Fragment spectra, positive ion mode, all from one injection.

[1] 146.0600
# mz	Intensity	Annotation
146.0602	65	C9H8NO+ precursor
133.9846	12
129.0506	14
129.0425	18
128.0491	100	C9H6N+ (H2O lost)
120.0307	9
119.0010	8
118.0606	13
117.0576	22
117.0293	7
109.9587	11
108.0183	7
102.8906	7
102.0338	10	C7H4N+ (C2H4O lost)
101.0414	15
94.0628	8
94.0474	10
68.0673	8
Call: The ion is C9H8NO+. Confidence 1.00. It comes off at 148 s.

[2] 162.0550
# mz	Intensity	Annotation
162.0547	43	C9H8NO2+ precursor
154.0394	3
146.0578	3
145.0493	6
144.0441	55	C9H6NO+ (H2O lost)
134.0596	4	C8H8NO+ (CO lost)
133.0523	2
132.0444	7	C8H6NO+ (CH2O lost)
128.0499	3
126.0330	5
117.0526	14
117.0339	4
116.0497	100	C8H6N+ (CH2O2 lost)
107.0480	3
104.0506	3
100.0185	2
90.0393	4
89.0393	28	C7H5+ (C2H3NO2 lost)
Call: C9H8NO2+; most likely C9H7NO2 as [M+H]+. No structure assigned. Class: Quinolines and derivatives. Confidence 0.98. It comes off at 152 s.
Structure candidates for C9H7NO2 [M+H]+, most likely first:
  2,8-Quinolinediol, O=c1ccc2cccc(O)c2[nH]1: 0.07
  quinoline-2,6-diol, Oc1ccc2nc(O)ccc2c1: 0.04
  Quinoline-4,8-diol, Oc1ccnc2c(O)cccc12: 0.04
  not listed: 0.85

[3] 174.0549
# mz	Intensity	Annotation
161.0446	6
156.9613	8
147.0664	7
146.0595	53	C9H8NO+ (CO lost)
144.0439	7	C9H6NO+ (CH2O lost)
134.0225	5	C7H4NO2+ (C3H4 lost)
133.0510	12
132.0448	35	C8H6NO+ (C2H2O lost)
129.0563	26
128.0490	100	C9H6N+ (CH2O2 lost)
119.0459	8
118.0661	8	C8H8N+ (C2O2 lost)
117.0577	10
108.0121	6
105.0590	5
104.0500	12	C7H6N+ (C3H2O2 lost)
91.0554	15	C7H7+ (C3HNO2 lost)
90.9767	5
Call: The ion is C10H8NO2+. Class: Indoles and derivatives. Confidence 1.00. It comes off at 153 s.
Structure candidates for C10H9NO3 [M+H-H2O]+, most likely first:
  (2-oxo-2,3-dihydro-1H-indol-3-yl)acetic acid, O=C(O)CC1C(O)=Nc2ccccc21: 0.30
  not listed: 0.70

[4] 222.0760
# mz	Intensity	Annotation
218.0172	7
170.9588	7
167.0337	5	C8H7O4+ (C3H5N lost)
163.0586	12
162.0548	100	C9H8NO2+ (C2H4O2 lost)
152.9507	6
149.0593	6	C9H9O2+ (C2H3NO2 lost)
148.0392	8	C8H6NO2+ (C3H6O2 lost)
144.0447	39	C9H6NO+ (C2H6O3 lost)
135.0950	6
134.0594	21	C8H8NO+ (C3H4O3 lost)
116.0484	25	C8H6N+ (C3H6O4 lost)
93.0725	5
93.0476	6
92.0493	9	C6H6N+ (C5H6O4 lost)
91.0571	10
89.0408	5
84.9608	6
Call: C11H12NO4+; most likely C11H11NO4 as [M+H]+. No structure assigned. Confidence 0.92. It comes off at 183 s.
Structure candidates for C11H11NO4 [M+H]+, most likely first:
  3,5-dihydroxy-3-(2-oxopropyl)-1H-indol-2-one, CC(=O)CC1(O)C(=O)Nc2ccc(O)cc21: 0.22
  Methyl 5-hydroxyoxindole-3-acetate, COC(=O)CC1C(=O)Nc2ccc(O)cc21: 0.16
  (7-hydroxy-2-oxo-3,4-dihydro-1H-quinolin-3-yl) acetate, CC(=O)OC1Cc2ccc(O)cc2NC1=O: 0.03
  not listed: 0.59

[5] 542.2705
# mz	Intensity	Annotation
458.2259	29
331.1851	32	C15H27N2O6+
313.1753	41	C15H25N2O5+
295.1637	71	C15H23N2O4+
293.1486	24	C15H21N2O4+
279.1694	57	C15H23N2O3+
279.1332	18	C14H19N2O4+
269.1495	28	C13H21N2O4+
265.1545	100	C14H21N2O3+
251.1384	25	C13H19N2O3+
221.1276	34	C12H17N2O2+
218.1024	45	C9H16NO5+
200.0907	37	C9H14NO4+
187.1433	37	C9H19N2O2+
184.0591	25	C8H10NO4+
169.1332	19	C9H17N2O+
152.0699	19	C8H10NO2+
138.0550	20	C7H8NO2+
Call: C25H40N3O10+; most likely C25H39N3O10 as [M+H]+. No structure assigned. Class: Carboxylic acids and derivatives. Confidence 0.95. It comes off at 185 s.
Structure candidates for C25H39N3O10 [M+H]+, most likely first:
  CC(C)CC(NC(=O)C(NCC(=O)C(O)C(O)C(O)CO)C(C)O)C(=O)NC(Cc1ccccc1)C(=O)O (in silico): 0.18
  CCC(C)C(NC(=O)C(NCC(=O)C(O)C(O)C(O)CO)C(C)O)C(=O)NC(Cc1ccccc1)C(=O)O (in silico): 0.03
  not listed: 0.79

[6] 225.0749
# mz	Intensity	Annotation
192.0414	86
179.0681	56
177.0177	38	C9H5O4+ (C2H8O lost)
176.0414	18
175.0378	47	C10H7O3+ (CH6O2 lost)
164.0474	40
149.0228	77	C8H5O3+ (C3H8O2 lost)
148.0482	24
147.0432	100	C9H7O2+ (C2H6O3 lost)
146.0332	18
135.0435	28	C8H7O2+ (C3H6O3 lost)
132.0203	49
123.0433	20	C7H7O2+ (C4H6O3 lost)
119.0486	44	C8H7O+ (C3H6O4 lost)
118.0415	45
93.0339	17	C6H5O+ (C5H8O4 lost)
91.0548	80	C7H7+ (C4H6O5 lost)
90.0482	18
Call: The ion is C11H13O5+. Confidence 1.00. It comes off at 194 s.

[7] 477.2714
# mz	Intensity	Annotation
362.2037	1
264.1412	3
263.1384	25	C14H19N2O3+
216.1419	3
215.1391	20	C10H19N2O3+
188.1466	14
187.1443	100	C9H19N2O2+
169.1324	1
143.1179	3
142.1227	6	C8H16NO+
124.1118	1
121.0841	3
120.0810	37	C8H10N+
117.0738	2
116.0708	32	C5H10NO2+
103.0544	2
101.0718	3
86.0969	3
Call: C24H37N4O6+; most likely C24H36N4O6 as [M+H]+. No structure assigned. Confidence 0.99. It comes off at 208 s.
Structure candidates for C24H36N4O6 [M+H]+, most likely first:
  CCC(C)C(NC(=O)C(N)C(C)O)C(=O)NC(Cc1ccccc1)C(=O)N1CCCC1C(=O)O (in silico): 0.13
  CC(C)CC(NC(=O)C(N)C(C)O)C(=O)NC(Cc1ccccc1)C(=O)N1CCCC1C(=O)O (in silico): 0.08
  not listed: 0.79

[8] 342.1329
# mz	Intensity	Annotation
342.1323	4	C19H20NO5+ precursor
325.1069	8	C19H17O5+ (NH3 lost)
283.0906	3
277.1519	3
223.0603	4
222.0747	8	C11H12NO4+ (C8H8O lost)
206.0516	14
205.0492	100	C11H9O4+ (C8H11NO lost)
204.0647	7	C11H10NO3+ (C8H10O2 lost)
193.0499	5	C10H9O4+ (C9H11NO lost)
187.0378	3
179.0331	6	C9H7O4+ (C10H13NO lost)
177.0541	11	C10H9O3+ (C9H11NO2 lost)
165.0193	5	C8H5O4+ (C11H15NO lost)
163.0391	3
147.0436	9	C9H7O2+ (C10H13NO3 lost)
137.0588	4
107.0484	3
Call: The ion is C19H20NO5+. Class: Flavonoids. Confidence 0.99. It comes off at 219 s.

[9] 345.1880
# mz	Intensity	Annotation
345.1877	52	C15H30NaO7+ precursor
275.1744	1
274.1687	11
273.1667	100	C12H26NaO5+ (C3H4O2 lost)
267.2026	2
215.1251	3
204.1735	1
Call: C15H30NaO7+; most likely C15H30O7 as [M+Na]+. No structure assigned. Confidence 0.98. It comes off at 230 s.
Structure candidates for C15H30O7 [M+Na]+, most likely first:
  CC(O)COC(C)COC(C)COC(C)COCCC(=O)O: 0.22
  CC(O)COC(C)COC(C)COC(C)COC(C)C(=O)O (in silico): 0.12
  CCCCOCCOCCOCCOCCOCCC(=O)O: 0.07
  not listed: 0.59

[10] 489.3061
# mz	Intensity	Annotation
487.3452	2
405.2620	2
374.2381	2
262.1615	7
261.1590	41	C15H21N2O2+
235.1683	3
234.1675	20
233.1642	100	C14H21N2O+
230.1558	3
229.1538	14	C11H21N2O3+
199.1812	3
175.1180	2
121.0836	4
120.0809	56	C8H10N+
117.0730	4
116.0704	26	C5H10NO2+
103.0530	2
86.0974	22	C5H12N+
Call: The ion is C26H41N4O5+. Class: Polypeptides. Confidence 1.00. It comes off at 233 s.

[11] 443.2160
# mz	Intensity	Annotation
441.2951	10
441.2382	7
369.2263	6
267.1689	17	C14H23N2O3+ (C10H8O3 lost)
259.0857	9
251.1460	8
250.1418	19	C14H20NO3+ (C10H11NO3 lost)
248.1744	6
237.1578	6
194.0851	6
181.0982	11	C9H13N2O2+
178.0580	9
177.0542	100	C10H9O3+
163.0873	9	C9H11N2O+
149.0600	9	C9H9O2+
145.0286	29	C9H5O2+
137.0583	17
117.0336	7	C8H5O+
Call: The ion is C24H31N2O6+. Class: Cinnamic acids and derivatives. Confidence 0.95. It comes off at 237 s.

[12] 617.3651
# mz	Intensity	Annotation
376.2227	12	C20H30N3O4+
356.2362	10
355.2329	40	C17H31N4O4+
338.2068	12	C17H28N3O4+
337.2210	15
292.2013	7	C16H26N3O2+
264.1397	20
263.1384	100	C14H19N2O3+
243.1512	10
242.1488	70	C11H20N3O3+
225.1223	8	C11H17N2O3+
224.1381	23
215.1554	11
214.1544	73	C10H20N3O2+
197.1285	27	C10H17N2O2+
196.1437	15	C10H18N3O+
169.1322	6
166.0865	6	C9H12NO2+
Call: C31H49N6O7+; most likely C31H48N6O7 as [M+H]+. No structure assigned. Class: Polypeptides. Confidence 0.97. It comes off at 244 s.

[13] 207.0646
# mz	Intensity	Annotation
177.0531	38
164.0283	15
162.0306	16
149.0595	54	C9H9O2+ (C2H2O2 lost)
149.0245	11
147.0440	19	C9H7O2+ (C2H4O2 lost)
146.0299	10
145.0286	53	C9H5O2+ (C2H6O2 lost)
135.0448	12	C8H7O2+ (C3H4O2 lost)
134.0358	47
133.0274	11
132.0184	15
117.0337	100	C8H5O+ (C3H6O3 lost)
106.0415	16
105.0351	14
103.0538	10	C8H7+ (C3H4O4 lost)
91.0556	12
89.0391	53	C7H5+ (C4H6O4 lost)
Call: Level 3: related to the [M+H]+ ion of IsoFerulic acid, COc1ccc(C=CC(=O)O)cc1O, with +C (+12.0000 Da). So [M+H]+ of C11H10O4. The link is tentative. It comes off at 255 s.

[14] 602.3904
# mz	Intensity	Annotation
376.2226	14	C20H30N3O4+
341.1687	13	C16H25N2O6+
340.2571	6
314.1788	9
313.1748	46	C15H25N2O5+
269.1483	5	C13H21N2O4+
264.1418	19
263.1386	100	C14H19N2O3+
228.1777	6
228.0853	6
227.1751	43	C12H23N2O2+
227.0995	18	C5H15N4O6+
201.0930	6
200.0919	15
199.1789	45
183.1476	7
120.0801	12	C8H10N+
86.0958	8	C5H12N+
Call: C32H52N5O6+; most likely C32H51N5O6 as [M+H]+. No structure assigned. Class: Polypeptides. Confidence 0.93. It comes off at 263 s.

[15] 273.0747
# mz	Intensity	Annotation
273.0733	13	C15H13O5+ precursor
257.0970	8
227.0615	8
213.0332	6
188.0370	8
182.0690	7
181.0618	11
159.1120	10
154.0190	13
153.0175	100	C7H5O4+ (C8H8O lost)
147.0437	23	C9H7O2+ (C6H6O3 lost)
139.0489	7
132.0916	13
129.0703	9	C10H9+ (C5H4O5 lost)
123.0417	7
121.0290	7	C7H5O2+ (C8H8O3 lost)
119.0485	24	C8H7O+ (C7H6O4 lost)
95.0854	9
Call: The ion is C15H13O5+. Confidence 0.99. It comes off at 264 s.

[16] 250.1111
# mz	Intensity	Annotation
234.9377	6
205.0429	5
194.0487	7	C7H8N5S+ (C4H8 lost)
184.0487	5
183.0525	14
182.0490	100	C6H8N5S+ (C5H8 lost)
167.0265	6
165.0230	24	C6H5N4S+ (C5H11N lost)
152.0568	6
149.0543	6
140.0295	5
135.0528	7
134.0457	75	C5H4N5+ (C6H12S lost)
131.0874	5
129.0681	6
115.9607	6
109.0550	5
105.0709	5	C8H9+ (C3H7N5S lost)
Call: C11H16N5S+; most likely C11H15N5S as [M+H]+. No structure assigned. Class: Imidazopyrimidines. Confidence 0.93. It comes off at 270 s.
Structure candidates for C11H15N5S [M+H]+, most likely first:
  N-(3-methylbut-2-enyl)-2-methylsulfanyl-7H-purin-6-amine, CSc1nc(NCC=C(C)C)c2[nH]cnc2n1: 0.34
  not listed: 0.66

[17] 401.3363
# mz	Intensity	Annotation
401.3358	84	C22H45N2O4+ precursor
384.3133	27	C22H42NO4+ (NH3 lost)
383.3252	56	C22H43N2O3+ (H2O lost)
367.3038	30
366.2991	100	C22H40NO3+ (H2O + NH3 lost)
365.3175	32	C22H41N2O2+ (2 H2O lost)
348.2872	40	C22H38NO2+ (2 H2O + NH3 lost)
268.2354	12
267.2304	17	C17H31O2+ (C5H14N2O2 lost)
242.1733	31	C13H24NO3+ (C9H21NO lost)
241.1897	15	C13H25N2O2+ (C9H20O2 lost)
155.1060	28	C9H15O2+
147.0415	11
141.0901	14	C8H13O2+
133.1005	11	C10H13+
121.1028	14
109.1017	25	C8H13+
79.0551	15	C6H7+
Call: C22H45N2O4+; most likely C22H44N2O4 as [M+H]+. No structure assigned. Confidence 0.86. It comes off at 273 s.

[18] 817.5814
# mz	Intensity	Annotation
391.2794	4
379.2935	7
374.2763	19
373.2719	53	C24H37O3+
361.2814	5
356.2665	24
355.2618	100	C24H35O2+
353.2410	4
337.2505	11	C24H33O+
313.2140	4	C21H29O2+
275.2004	4
273.1839	6	C18H25O2+
247.1682	4
187.1492	4
175.1466	4
173.1347	6
161.1319	5	C12H17+
159.1176	6	C12H15+
Call: The ion is C48H81O10+. Class: Steroids and steroid derivatives. Confidence 1.00. It comes off at 293 s.
Structure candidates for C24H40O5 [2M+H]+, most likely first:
  cholic acid, CC(CCC(=O)O)C1CCC2C3C(O)CC4CC(O)CCC4(C)C3CC(O)C12C: 0.30
  not listed: 0.70

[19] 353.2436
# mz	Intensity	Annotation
317.2253	54
297.1844	45
253.1575	42	C18H21O+ (CH12N2O3 lost)
245.1542	56	C16H21O2+ (C3H12N2O2 lost)
235.1478	75	C18H19+ (CH14N2O4 lost)
227.1435	53	C16H19O+ (C3H14N2O3 lost)
225.1632	40	C17H21+ (C2H12N2O4 lost)
209.1317	68	C16H17+ (C3H16N2O4 lost)
199.1472	36
197.1319	44
196.1236	47
185.1326	84	C14H17+ (C5H16N2O4 lost)
183.1158	66	C14H15+ (C5H18N2O4 lost)
171.1160	56	C13H15+ (C6H18N2O4 lost)
169.1005	52	C13H13+ (C6H20N2O4 lost)
157.1002	81	C12H13+ (C7H20N2O4 lost)
145.1007	73	C11H13+
143.0854	100	C11H11+
Call: Level 4: C19H33N2O4+. It comes off at 296 s.

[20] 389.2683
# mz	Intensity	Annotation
389.2680	100	C24H37O4+ precursor
371.2567	42	C24H35O3+ (H2O lost)
355.2610	34
353.2456	95	C24H33O2+ (2 H2O lost)
335.2357	49	C24H31O+ (3 H2O lost)
197.1318	38	C15H17+ (C9H20O4 lost)
175.1106	48	C12H15O+
161.1317	41	C12H17+
159.1158	68	C12H15+
157.1011	54	C12H13+
147.1173	38	C11H15+
145.1000	53	C11H13+
143.0849	35	C11H11+
135.1166	39	C10H15+
133.1008	52	C10H13+
131.0850	35	C10H11+
121.1000	34	C9H13+
119.0859	41	C9H11+
Call: The ion is C24H37O4+. Class: Steroids and steroid derivatives. Confidence 1.00. It comes off at 313 s.

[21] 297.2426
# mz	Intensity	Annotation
279.2321	34	C18H31O2+ (H2O lost)
151.1110	27	C10H15O+ (C8H18O2 lost)
145.1005	23	C11H13+ (C7H20O3 lost)
135.1166	42	C10H15+ (C8H18O3 lost)
133.0988	50
131.0846	24	C10H11+ (C8H22O3 lost)
123.1177	37	C9H15+ (C9H18O3 lost)
121.1014	100	C9H13+ (C9H20O3 lost)
119.0871	37
109.1011	81	C8H13+ (C10H20O3 lost)
107.0860	49	C8H11+ (C10H22O3 lost)
105.0700	28	C8H9+ (C10H24O3 lost)
97.0643	27	C6H9O+
95.0856	70	C7H11+
93.0695	38	C7H9+
91.0547	33	C7H7+
81.0714	52
79.0531	27	C6H7+
Call: The ion is C18H33O3+. Confidence 0.99. It comes off at 339 s.

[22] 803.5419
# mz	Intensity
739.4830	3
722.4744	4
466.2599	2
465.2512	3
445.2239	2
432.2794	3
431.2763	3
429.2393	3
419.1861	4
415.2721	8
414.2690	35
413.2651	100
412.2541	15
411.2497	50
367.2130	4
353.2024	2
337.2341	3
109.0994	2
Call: The ion is C48H76NaO8+. Class: Steroids and steroid derivatives. Confidence 1.00. It comes off at 345 s.

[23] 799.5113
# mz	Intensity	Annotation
445.2211	2
429.2581	1
426.7524	1
414.2673	3
413.2642	14	C24H38NaO4+
412.2531	25
411.2500	100
Call: The ion is C48H72NaO8+. Class: Steroids and steroid derivatives. Confidence 1.00. It comes off at 347 s.

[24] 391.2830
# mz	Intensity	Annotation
355.2619	47	C24H35O2+ (2 H2O lost)
353.2440	22
325.2518	56
309.2560	75	C23H33+ (CH6O4 lost)
213.1631	52	C16H21+ (C8H18O4 lost)
211.1481	23	C16H19+ (C8H20O4 lost)
199.1473	45	C15H19+ (C9H20O4 lost)
185.1324	21	C14H17+
179.0326	56
173.1307	22
171.1160	19	C13H15+
161.1321	35	C12H17+
159.1154	27
149.1331	19	C11H17+
147.1170	100	C11H15+
145.1012	53	C11H13+
133.1005	25	C10H13+
107.0861	20	C8H11+
Call: Formula C24H38O4, ion [M+H]+. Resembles 12-Ketolithocholic acid (CC(CCC(=O)O)C1CCC2C3CCC4CC(O)CCC4(C)C3CC(=O)C12C) but not peak for peak; possibly an isomer. Belongs to Steroids and steroid derivatives. It comes off at 350 s.

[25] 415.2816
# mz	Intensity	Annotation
415.2814	100	C24H40NaO4+ precursor
413.2609	3
358.2794	3
357.2766	7
339.2730	1
321.2594	1	C24H33+ (H7NaO4 lost)
275.2018	1	C18H27O2+ (C6H13NaO2 lost)
235.1657	1	C13H24NaO2+ (C11H16O2 lost)
215.1790	2	C16H23+
201.1620	1
161.1322	1	C12H17+
147.1154	3
135.1171	2	C10H15+
133.1008	1	C10H13+
121.1007	2	C9H13+
119.0849	2	C9H11+
107.0851	2	C8H11+
93.0706	1	C7H9+
Call: Deoxycholic acid, CC(CCC(=O)O)C1CCC2C3CCC4CC(O)CCC4(C)C3CC(O)C12C or a close isomer (C24H40O4, [M+Na]+). Class: Steroids and steroid derivatives. Confidence 0.91. It comes off at 361 s.
Structure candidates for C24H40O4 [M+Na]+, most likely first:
  Deoxycholic acid, CC(CCC(=O)O)C1CCC2C3CCC4CC(O)CCC4(C)C3CC(O)C12C: 0.44
  CC(CCC(=O)O)C1CCC2C3CCC4CC(O)CCC4(C)C3C(O)CC12C: 0.06
  ChenoDeoxyCholic acid, CC(CCC(=O)O)C1CCC2C3C(O)CC4CC(O)CCC4(C)C3CCC12C: 0.05
  CC(CCC(=O)O)C1CC(O)C2C3CCC4CC(O)CCC4(C)C3CCC12C: 0.03
  Avideoxycholic acid, CC(CCC(=O)O)C1C(O)CC2C3CCC4CC(O)CCC4(C)C3CCC21C: 0.03
  not listed: 0.39

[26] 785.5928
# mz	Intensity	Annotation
375.2883	5	C24H39O3+
374.2747	4
373.2732	6	C24H37O3+
359.2855	4
358.2817	26
357.2784	100	C24H37O2+
356.2635	4
355.2619	13	C24H35O2+
339.2688	7	C24H35O+
337.2540	5	C24H33O+
247.1708	3
235.1689	4
227.1821	3
215.1790	5	C16H23+
207.1369	3
195.1384	3
163.1478	3
149.1332	4
Call: The ion is C48H81O8+. Class: Steroids and steroid derivatives. Confidence 1.00. It comes off at 369 s.
Structure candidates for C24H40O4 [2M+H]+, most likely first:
  Deoxycholic acid, CC(CCC(=O)O)C1CCC2C3CCC4CC(O)CCC4(C)C3CC(O)C12C: 0.30
  ChenoDeoxyCholic acid, CC(CCC(=O)O)C1CCC2C3C(O)CC4CC(O)CCC4(C)C3CCC12C: 0.13
  Hyodeoxycholic acid, CC(CCC(=O)O)C1CCC2C3CC(O)C4CC(O)CCC4(C)C3CCC12C: 0.05
  CC(CCC(=O)O)C1CCC2C3CCC4CC(O)CCC4(C)C3C(O)CC12C: 0.04
  1beta,3alpha-Dihydroxy-5beta-cholan-24-oic Acid, CC(CCC(=O)O)C1CCC2C3CCC4CC(O)CC(O)C4(C)C3CCC12C: 0.03
  not listed: 0.45

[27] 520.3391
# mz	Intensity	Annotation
520.3382	10	C26H51NO7P+ precursor
518.3753	4
502.3341	6
431.2560	5	C22H40O6P+ (C4H11NO lost)
431.2469	8
349.1602	4
266.0309	5
258.1093	7	C8H21NO6P+
239.1654	4	C14H23O3+
185.0757	14
184.0729	100	C5H15NO4P+
173.1348	5
124.9995	10	C2H6O4P+
109.1008	5	C8H13+
107.0865	4	C8H11+
104.1078	22	C5H14NO+
95.0875	6
86.0984	7
Call: lysophosphatidylcholine; LPC 18:2; C26H50NO7P; [M+H]+. Double-bond position and branching are not determined. It comes off at 380 s.

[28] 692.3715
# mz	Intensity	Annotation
692.3705	100	C40H47FN7O3+ precursor
690.4023	5
581.0121	5
579.2946	5	C39H36FN4+ (CH11N3O3 lost)
511.2991	4
487.3352	6
467.2794	5
388.2012	4
371.2873	4	C24H36FN2+
332.1278	5
244.2122	4	C11H26N5O+
235.1396	4
158.0798	4
147.1191	6	C8H16FO+
137.0547	6
135.1111	4
113.0952	4	C7H13O+
83.0894	4
Call: Formula only (level 4): C40H46FN7O3, [M+H]+. It comes off at 380 s.

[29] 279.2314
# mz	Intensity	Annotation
233.1329	27
218.1103	37
205.0996	36
191.0845	35
155.0835	22
133.1008	27	C10H13+ (C8H18O2 lost)
131.0854	51	C10H11+ (C8H20O2 lost)
129.0676	24
121.1031	24
117.0696	49	C9H9+ (C9H22O2 lost)
109.1008	61	C8H13+ (C10H18O2 lost)
107.0860	60	C8H11+ (C10H20O2 lost)
105.0704	52	C8H9+ (C10H22O2 lost)
96.0900	25
95.0852	100	C7H11+ (C11H20O2 lost)
93.0701	23	C7H9+ (C11H22O2 lost)
91.0553	55	C7H7+ (C11H24O2 lost)
81.0706	35	C6H9+ (C12H22O2 lost)
Call: The ion is C18H31O2+. Confidence 0.99. It comes off at 394 s.

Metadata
Source: Mus musculus
Instrument: maXis
Study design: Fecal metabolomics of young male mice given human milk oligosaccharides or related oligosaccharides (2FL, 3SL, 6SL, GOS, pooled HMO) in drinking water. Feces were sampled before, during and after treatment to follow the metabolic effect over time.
Treatment stage: Post-treatment
Treatment: drinking water only (control)
Time: day after treatment: d17
Method: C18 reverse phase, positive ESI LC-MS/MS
Material: feces
Tags: Metabolomics
Accession: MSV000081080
